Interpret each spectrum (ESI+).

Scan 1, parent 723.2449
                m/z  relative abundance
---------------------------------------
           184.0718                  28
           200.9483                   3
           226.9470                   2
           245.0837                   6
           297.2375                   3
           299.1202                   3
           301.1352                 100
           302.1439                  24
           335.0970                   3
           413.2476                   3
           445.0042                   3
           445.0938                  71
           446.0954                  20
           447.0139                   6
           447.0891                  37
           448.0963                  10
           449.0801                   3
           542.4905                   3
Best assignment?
Unknown. RT 447 s.

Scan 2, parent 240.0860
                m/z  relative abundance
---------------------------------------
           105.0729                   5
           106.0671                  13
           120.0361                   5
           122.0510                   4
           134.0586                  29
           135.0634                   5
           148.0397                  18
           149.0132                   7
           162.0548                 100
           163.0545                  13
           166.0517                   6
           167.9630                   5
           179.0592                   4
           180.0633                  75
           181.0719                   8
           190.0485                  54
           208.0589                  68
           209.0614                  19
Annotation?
Ion C11H14NO5+, likely [M+H]+ of C11H13NO5; structure open. RT 201 s.
Peak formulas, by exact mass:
134.0586 C8H8NO+ loss of C3H6O4
148.0397 C8H6NO2+ loss of C3H8O3
162.0548 C9H8NO2+ loss of C2H6O3
190.0485 C10H8NO3+ loss of CH6O2
208.0589 C10H10NO4+ loss of CH4O

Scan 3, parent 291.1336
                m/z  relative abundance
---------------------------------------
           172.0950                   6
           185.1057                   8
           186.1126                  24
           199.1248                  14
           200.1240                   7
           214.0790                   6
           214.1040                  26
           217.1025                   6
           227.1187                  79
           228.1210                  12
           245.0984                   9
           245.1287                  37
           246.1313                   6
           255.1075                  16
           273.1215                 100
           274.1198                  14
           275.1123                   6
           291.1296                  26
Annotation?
Ion C15H19N2O4+, likely [M+H]+ of C15H18N2O4; structure open. RT 103 s.
Peak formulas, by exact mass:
172.0950 C8H14NO3+ loss of C7H5NO
185.1057 C12H13N2+ loss of C3H6O4
186.1126 C9H16NO3+ loss of C6H3NO
227.1187 C14H15N2O+ loss of CH2O2 + H2O
245.1287 C14H17N2O2+ loss of CH2O2
273.1215 C15H17N2O3+ loss of H2O

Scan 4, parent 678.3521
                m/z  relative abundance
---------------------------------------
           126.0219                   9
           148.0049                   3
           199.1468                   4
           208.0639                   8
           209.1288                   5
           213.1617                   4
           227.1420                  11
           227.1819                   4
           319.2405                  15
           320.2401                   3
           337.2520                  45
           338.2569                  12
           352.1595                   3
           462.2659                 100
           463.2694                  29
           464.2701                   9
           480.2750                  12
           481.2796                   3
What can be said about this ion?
Ion C32H56NO12S+, likely [M+H]+ of C32H55NO12S; structure open. Likely class: Steroids and steroid derivatives. RT 244 s.
Candidates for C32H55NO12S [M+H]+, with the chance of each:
CC(CCC(=O)NCCS(=O)(=O)O)C1CCC2C3C(O)CC4CC(OC5OC(CO)C(O)C(O)C5O)CCC4(C)C3CC(O)C12C: 0.43
other: 0.57
Peak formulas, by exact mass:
126.0219 C2H8NO3S+
199.1468 C15H19+
208.0639 C7H14NO4S+
213.1617 C16H21+
227.1420 C16H19O+
227.1819 C14H27S+
319.2405 C24H31+
337.2520 C24H33O+
462.2659 C22H40NO9+

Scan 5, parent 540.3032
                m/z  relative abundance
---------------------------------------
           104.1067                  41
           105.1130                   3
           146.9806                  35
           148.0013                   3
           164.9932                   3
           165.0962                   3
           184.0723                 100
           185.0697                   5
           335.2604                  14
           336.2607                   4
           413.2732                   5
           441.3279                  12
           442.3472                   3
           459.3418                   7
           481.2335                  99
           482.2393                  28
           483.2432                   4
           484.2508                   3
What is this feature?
The ion is C26H48NNaO7P+. Likely class: Glycerophospholipids. RT 331 s.
Peak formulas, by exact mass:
104.1067 C5H14NO+
146.9806 C2H5NaO4P+
481.2335 C23H39NaO7P+ loss of C3H9N

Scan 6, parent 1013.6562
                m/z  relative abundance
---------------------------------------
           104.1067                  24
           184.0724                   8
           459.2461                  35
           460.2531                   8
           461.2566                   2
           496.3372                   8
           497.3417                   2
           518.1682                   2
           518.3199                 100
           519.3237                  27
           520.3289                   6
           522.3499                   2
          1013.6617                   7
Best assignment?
The ion is C48H100N2NaO14P2+. Likely class: Glycerophospholipids. RT 355 s.
Peak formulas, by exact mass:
104.1067 C5H14NO+
1013.6617 C48H100N2NaO14P2+ precursor

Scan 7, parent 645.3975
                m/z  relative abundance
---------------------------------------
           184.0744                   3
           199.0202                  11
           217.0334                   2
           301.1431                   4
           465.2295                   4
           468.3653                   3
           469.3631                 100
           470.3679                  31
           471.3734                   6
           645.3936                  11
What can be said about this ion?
Ion C35H58NaO9+, likely [M+Na]+ of C35H58O9; structure open. RT 403 s.
Peak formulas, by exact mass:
199.0202 C6H8NaO6+
469.3631 C29H50NaO3+ loss of C6H8O6
645.3936 C35H58NaO9+ precursor

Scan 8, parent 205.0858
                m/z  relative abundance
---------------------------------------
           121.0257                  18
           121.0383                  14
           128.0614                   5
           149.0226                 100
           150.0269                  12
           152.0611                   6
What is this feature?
The ion is C12H13O3+. RT 452 s.
Candidates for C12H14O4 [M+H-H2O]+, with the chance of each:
Monobutyl phthalate, CCCCOC(=O)c1ccccc1C(=O)O: 0.21
other: 0.79
Peak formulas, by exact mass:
149.0226 C8H5O3+ loss of C4H8

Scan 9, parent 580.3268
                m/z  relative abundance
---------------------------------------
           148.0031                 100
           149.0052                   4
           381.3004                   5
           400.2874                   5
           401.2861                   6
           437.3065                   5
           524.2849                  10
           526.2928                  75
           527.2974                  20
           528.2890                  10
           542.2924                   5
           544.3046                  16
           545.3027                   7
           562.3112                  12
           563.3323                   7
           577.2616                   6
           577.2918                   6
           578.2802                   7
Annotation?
Ion C29H51NNaO7S+, likely [M+Na]+ of C29H51NO7S; structure open. Likely class: Steroids and steroid derivatives. RT 296 s.
Candidates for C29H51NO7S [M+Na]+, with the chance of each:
CC(CCCC(C)C1CCC2C3C(O)CC4CC(O)CCC4(C)C3CC(O)C12C)C(=O)NCCS(=O)(=O)O: 0.30
other: 0.70
Peak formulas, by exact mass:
562.3112 C29H49NNaO6S+ loss of H2O

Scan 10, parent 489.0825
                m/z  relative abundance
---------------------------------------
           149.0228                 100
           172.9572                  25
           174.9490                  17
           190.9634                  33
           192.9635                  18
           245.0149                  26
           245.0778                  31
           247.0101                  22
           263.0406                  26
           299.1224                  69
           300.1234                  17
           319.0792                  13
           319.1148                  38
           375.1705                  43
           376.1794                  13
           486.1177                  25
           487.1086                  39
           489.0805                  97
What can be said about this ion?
Ion C23H24Cl2NaO6+, likely [M+Na]+ of C23H24Cl2O6; structure open. Likely class: Benzene and substituted derivatives. RT 424 s.
Peak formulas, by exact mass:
149.0228 C8H5O3+
190.9634 C5H6Cl2NaO2+
263.0406 C15H13Cl2+
299.1224 C16H20NaO4+ loss of C7H4Cl2O2
489.0805 C23H24Cl2NaO6+ precursor

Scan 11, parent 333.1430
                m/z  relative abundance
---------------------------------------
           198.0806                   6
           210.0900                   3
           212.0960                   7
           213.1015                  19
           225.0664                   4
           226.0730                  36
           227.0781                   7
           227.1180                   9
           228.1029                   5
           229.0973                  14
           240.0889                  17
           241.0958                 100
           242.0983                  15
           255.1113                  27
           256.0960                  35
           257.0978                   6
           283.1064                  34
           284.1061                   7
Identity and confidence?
Ion C17H21N2O5+, likely [M+H]+ of C17H20N2O5; structure open. RT 226 s.
Peak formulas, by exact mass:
213.1015 C13H13N2O+ loss of C4H8O4
227.1180 C14H15N2O+ loss of C3H6O4
228.1029 C14H14NO2+ loss of C3H7NO3
229.0973 C13H13N2O2+ loss of C4H8O3
241.0958 C14H13N2O2+ loss of C3H8O3
255.1113 C15H15N2O2+ loss of C2H6O3
256.0960 C15H14NO3+ loss of C2H7NO2
283.1064 C16H15N2O3+ loss of CH6O2

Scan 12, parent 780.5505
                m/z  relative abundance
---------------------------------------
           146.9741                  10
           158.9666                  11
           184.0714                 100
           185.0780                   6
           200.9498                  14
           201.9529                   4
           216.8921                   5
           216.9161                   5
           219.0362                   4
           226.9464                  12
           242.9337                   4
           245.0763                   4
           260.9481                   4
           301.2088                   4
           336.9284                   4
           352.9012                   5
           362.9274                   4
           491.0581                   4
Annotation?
[M+H]+ of PC 36:5, C44H78NO8P (rule-based lipid annotation). Only the total of carbons and double bonds is known. RT 542 s.
Peak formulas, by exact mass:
184.0714 C5H15NO4P+
245.0763 C7H18O7P+

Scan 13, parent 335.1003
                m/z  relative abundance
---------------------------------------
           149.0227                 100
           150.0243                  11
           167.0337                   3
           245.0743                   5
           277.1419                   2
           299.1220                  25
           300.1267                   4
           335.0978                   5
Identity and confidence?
Ion C16H21ClNaO4+, likely [M+Na]+ of C16H21ClO4; structure open. Likely class: Benzene and substituted derivatives. RT 377 s.
Candidates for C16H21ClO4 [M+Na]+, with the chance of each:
1-O-butyl 2-O-(1-chlorobutyl) benzene-1,2-dicarboxylate, CCCCOC(=O)c1ccccc1C(=O)OC(Cl)CCC: 0.07
1-O-butyl 2-O-(4-chlorobutyl) benzene-1,2-dicarboxylate, CCCCOC(=O)c1ccccc1C(=O)OCCCCCl: 0.06
other: 0.87
Peak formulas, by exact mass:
149.0227 C8H5O3+ loss of C8H16ClNaO
245.0743 C15H14ClO+ loss of CH7NaO3
299.1220 C16H20NaO4+ loss of HCl
335.0978 C16H21ClNaO4+ precursor

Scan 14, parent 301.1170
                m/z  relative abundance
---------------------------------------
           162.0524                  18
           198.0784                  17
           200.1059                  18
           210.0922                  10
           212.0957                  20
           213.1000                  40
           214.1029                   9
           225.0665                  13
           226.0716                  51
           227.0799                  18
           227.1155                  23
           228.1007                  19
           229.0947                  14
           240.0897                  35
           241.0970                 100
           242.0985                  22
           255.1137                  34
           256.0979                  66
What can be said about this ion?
Ion C16H17N2O4+, likely [M+H]+ of C16H16N2O4; structure open. RT 200 s.
Peak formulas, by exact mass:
200.1059 C13H14NO+ loss of C3H3NO3
210.0922 C14H12NO+ loss of C2H5NO3
225.0665 C13H9N2O2+ loss of C3H8O2
227.0799 C13H11N2O2+ loss of C3H6O2
228.1007 C14H14NO2+ loss of C2H3NO2
229.0947 C13H13N2O2+ loss of C3H4O2
241.0970 C14H13N2O2+ loss of C2H4O2
255.1137 C15H15N2O2+ loss of CH2O2
256.0979 C15H14NO3+ loss of CH3NO

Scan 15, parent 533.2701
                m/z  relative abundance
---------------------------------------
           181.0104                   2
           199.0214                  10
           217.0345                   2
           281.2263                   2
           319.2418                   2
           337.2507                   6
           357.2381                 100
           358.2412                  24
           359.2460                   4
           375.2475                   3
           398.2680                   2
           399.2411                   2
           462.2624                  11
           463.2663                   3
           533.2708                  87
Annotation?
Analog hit: a known compound | CC(CCC(=O)O)C1CCC2C3CCC4CC(OC5OC(C(=O)O)C(O)C(O)C5O)CCC4(C)C3CC(O)C12C | [M+Na]+ | delta -58.0419 | -C3H6O. (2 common, 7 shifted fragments) So [M+Na]+ of C27H42O9. The formula is firmer than the structure. RT 263 s.
Peak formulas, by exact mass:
199.0214 C6H8NaO6+
217.0345 C8H9O7+
357.2381 C21H34NaO3+ loss of C6H8O6
375.2475 C21H36NaO4+ loss of C6H6O5
533.2708 C27H42NaO9+ precursor

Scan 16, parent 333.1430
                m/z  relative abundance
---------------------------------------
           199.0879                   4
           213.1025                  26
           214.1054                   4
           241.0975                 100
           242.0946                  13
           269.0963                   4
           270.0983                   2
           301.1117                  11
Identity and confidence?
Ion C17H21N2O5+, likely [M+H]+ of C17H20N2O5; structure open. RT 287 s.
Candidates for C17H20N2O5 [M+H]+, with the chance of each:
COC(=O)C=C(Nc1cccc(N2CCCC2=O)c1C)C(=O)OC: 0.06
COC(=O)C=C(Nc1ccc(C)c(N2CCCC2=O)c1)C(=O)OC: 0.05
COC(=O)C1=C(C(C)=O)N2N=CC3=C(CCCC3)C2C1C(=O)OC: 0.04
COC(=O)C=C(Nc1cc(N2CCCC2=O)ccc1C)C(=O)OC: 0.04
other: 0.81
Peak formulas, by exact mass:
213.1025 C13H13N2O+ loss of C4H8O4
241.0975 C14H13N2O2+ loss of C3H8O3

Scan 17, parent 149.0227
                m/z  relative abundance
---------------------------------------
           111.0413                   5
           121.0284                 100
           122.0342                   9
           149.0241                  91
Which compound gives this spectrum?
The ion is C8H5O3+. RT 380 s.
Peak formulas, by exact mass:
121.0284 C7H5O2+ loss of CO
149.0241 C8H5O3+ precursor

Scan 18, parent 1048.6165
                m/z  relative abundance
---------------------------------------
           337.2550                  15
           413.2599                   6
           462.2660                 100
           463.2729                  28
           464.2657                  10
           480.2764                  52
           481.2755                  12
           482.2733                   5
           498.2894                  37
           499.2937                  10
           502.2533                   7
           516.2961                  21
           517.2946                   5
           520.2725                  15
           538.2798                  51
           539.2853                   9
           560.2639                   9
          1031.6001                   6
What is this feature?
The ion is C52H94N3O14S2+. This ion alone may not settle the call. RT 260 s.

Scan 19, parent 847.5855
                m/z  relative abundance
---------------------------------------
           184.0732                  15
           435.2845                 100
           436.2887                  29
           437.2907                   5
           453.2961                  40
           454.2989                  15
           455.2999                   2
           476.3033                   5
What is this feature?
The ion is C54H80NaO6+. RT 422 s.

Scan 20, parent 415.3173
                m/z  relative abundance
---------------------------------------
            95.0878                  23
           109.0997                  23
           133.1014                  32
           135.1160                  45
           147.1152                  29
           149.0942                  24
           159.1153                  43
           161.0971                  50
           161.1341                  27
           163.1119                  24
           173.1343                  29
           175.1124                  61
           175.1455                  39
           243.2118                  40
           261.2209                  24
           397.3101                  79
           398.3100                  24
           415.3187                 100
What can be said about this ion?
The ion is C27H43O3+. RT 373 s.
Peak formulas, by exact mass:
109.0997 C8H13+
133.1014 C10H13+
135.1160 C10H15+
147.1152 C11H15+
159.1153 C12H15+
161.0971 C11H13O+
163.1119 C11H15O+
175.1124 C12H15O+
243.2118 C18H27+ loss of C9H16O3
261.2209 C18H29O+ loss of C9H14O2
397.3101 C27H41O2+ loss of H2O
415.3187 C27H43O3+ precursor

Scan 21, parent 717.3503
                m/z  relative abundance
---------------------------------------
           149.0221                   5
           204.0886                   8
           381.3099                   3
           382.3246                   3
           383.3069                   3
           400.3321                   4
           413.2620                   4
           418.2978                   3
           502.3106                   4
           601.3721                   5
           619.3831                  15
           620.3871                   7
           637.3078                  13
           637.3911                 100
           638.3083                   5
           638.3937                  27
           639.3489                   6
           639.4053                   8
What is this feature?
Ion C33H58NaO13S+, likely [M+Na]+ of C33H58O13S; structure open. RT 272 s.
Peak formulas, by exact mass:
413.2620 C24H38NaO4+
619.3831 C33H56NaO9+ loss of H2O4S
637.3911 C33H58NaO10+ loss of SO3
639.3489 C32H56NaO9S+ loss of CH2O4

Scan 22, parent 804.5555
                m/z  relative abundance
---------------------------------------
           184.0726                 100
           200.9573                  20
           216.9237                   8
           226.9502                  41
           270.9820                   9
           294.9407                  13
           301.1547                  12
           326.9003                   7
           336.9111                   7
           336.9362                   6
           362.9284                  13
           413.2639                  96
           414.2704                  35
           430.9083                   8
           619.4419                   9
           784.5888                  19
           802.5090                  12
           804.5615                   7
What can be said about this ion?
phosphatidylcholine; PC 38:7; C46H78NO8P; [M+H]+. RT 561 s.
Peak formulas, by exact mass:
184.0726 C5H15NO4P+
301.1547 C15H26O4P+
413.2639 C19H42O7P+
804.5615 C46H79NO8P+ precursor

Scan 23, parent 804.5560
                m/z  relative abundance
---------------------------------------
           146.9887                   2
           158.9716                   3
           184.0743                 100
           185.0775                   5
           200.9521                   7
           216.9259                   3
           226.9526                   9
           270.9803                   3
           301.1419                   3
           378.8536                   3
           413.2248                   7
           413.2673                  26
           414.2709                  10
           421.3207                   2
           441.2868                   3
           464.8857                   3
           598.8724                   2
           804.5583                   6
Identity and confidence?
Fragments are those of a phosphatidylcholine. Mass fits PC 38:7, C46H78NO8P, as [M+H]+. RT 520 s.

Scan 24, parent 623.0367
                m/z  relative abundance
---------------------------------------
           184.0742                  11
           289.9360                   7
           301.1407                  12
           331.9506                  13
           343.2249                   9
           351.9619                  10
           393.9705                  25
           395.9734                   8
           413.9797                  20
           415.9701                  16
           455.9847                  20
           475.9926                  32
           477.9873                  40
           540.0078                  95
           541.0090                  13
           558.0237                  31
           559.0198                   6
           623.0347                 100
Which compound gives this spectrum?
Not annotated. RT 394 s.

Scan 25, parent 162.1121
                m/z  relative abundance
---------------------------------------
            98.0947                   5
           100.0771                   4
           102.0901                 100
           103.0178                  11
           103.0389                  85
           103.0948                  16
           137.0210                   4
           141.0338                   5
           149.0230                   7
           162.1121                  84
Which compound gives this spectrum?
The ion is C7H16NO3+. RT 16 s.
Peak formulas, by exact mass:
100.0771 C5H10NO+ loss of C2H6O2
102.0901 C5H12NO+ loss of C2H4O2
103.0389 C4H7O3+ loss of C3H9N
162.1121 C7H16NO3+ precursor

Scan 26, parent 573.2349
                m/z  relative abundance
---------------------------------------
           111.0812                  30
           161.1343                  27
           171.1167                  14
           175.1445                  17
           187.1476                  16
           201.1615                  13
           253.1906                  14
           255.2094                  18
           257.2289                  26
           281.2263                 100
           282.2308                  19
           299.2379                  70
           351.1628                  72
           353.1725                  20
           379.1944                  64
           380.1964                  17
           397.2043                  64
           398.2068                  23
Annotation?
No annotation. RT 221 s.

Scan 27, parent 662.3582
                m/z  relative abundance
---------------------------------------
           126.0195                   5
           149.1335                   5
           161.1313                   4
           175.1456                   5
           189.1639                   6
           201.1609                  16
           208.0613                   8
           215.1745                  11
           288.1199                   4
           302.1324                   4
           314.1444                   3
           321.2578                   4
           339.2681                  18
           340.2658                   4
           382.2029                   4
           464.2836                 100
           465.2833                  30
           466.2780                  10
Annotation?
Ion C32H56NO11S+, likely [M+H]+ of C32H55NO11S; structure open. Likely class: Steroids and steroid derivatives. RT 267 s.
Candidates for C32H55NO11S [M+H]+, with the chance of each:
CC(CCC(=O)NCCS(=O)(=O)O)C1CCC2C3C(O)CC4CC(OC5OC(CO)C(O)C(O)C5O)CCC4(C)C3CCC12C (in silico): 0.18
CC(CCC(=O)NCCS(=O)(=O)O)C1CCC2C3C(OC4OC(CO)C(O)C(O)C4O)CC4CC(O)CCC4(C)C3CCC12C (in silico): 0.03
CC(CCC(=O)NCCS(=O)(=O)O)C1CCC2C3CCC4CC(OC5OC(CO)C(O)C(O)C5O)CCC4(C)C3CC(O)C12C (in silico): 0.03
other: 0.76
Peak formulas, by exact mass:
126.0195 C5H4NO3+
149.1335 C11H17+
189.1639 C14H21+
208.0613 C10H10NO4+

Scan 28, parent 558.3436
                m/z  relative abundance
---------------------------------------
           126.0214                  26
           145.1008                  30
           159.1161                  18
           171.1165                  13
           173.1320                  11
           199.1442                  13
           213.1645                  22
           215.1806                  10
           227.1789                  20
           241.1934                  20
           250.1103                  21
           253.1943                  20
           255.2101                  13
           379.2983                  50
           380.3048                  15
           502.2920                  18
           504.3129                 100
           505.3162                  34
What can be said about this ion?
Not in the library, but it fragments like a known compound (CC(CCC(O)C(C)C(=O)NCCS(=O)(=O)O)C1CCC2C3C(O)CC4CC(O)CCC4(C)C3CC(O)C12C) offset by -15.9949 = -O. (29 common, 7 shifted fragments) So [M+H]+ of C29H51NO7S. The formula is firmer than the structure. RT 294 s.
Peak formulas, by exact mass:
126.0214 C2H8NO3S+
145.1008 C11H13+
159.1161 C12H15+
171.1165 C13H15+
173.1320 C13H17+
213.1645 C16H21+
227.1789 C17H23+
241.1934 C18H25+
250.1103 C10H20NO4S+
253.1943 C19H25+
255.2101 C19H27+
379.2983 C27H39O+ loss of C2H13NO6S
504.3129 C29H46NO4S+ loss of 3 H2O

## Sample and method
Source given for the study: animalia
Mass spectrometer: maXis
Preparation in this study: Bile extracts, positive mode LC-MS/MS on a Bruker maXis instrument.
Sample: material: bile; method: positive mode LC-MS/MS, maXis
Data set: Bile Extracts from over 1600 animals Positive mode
Keywords: Bile Acids, Animals, Bile Salts
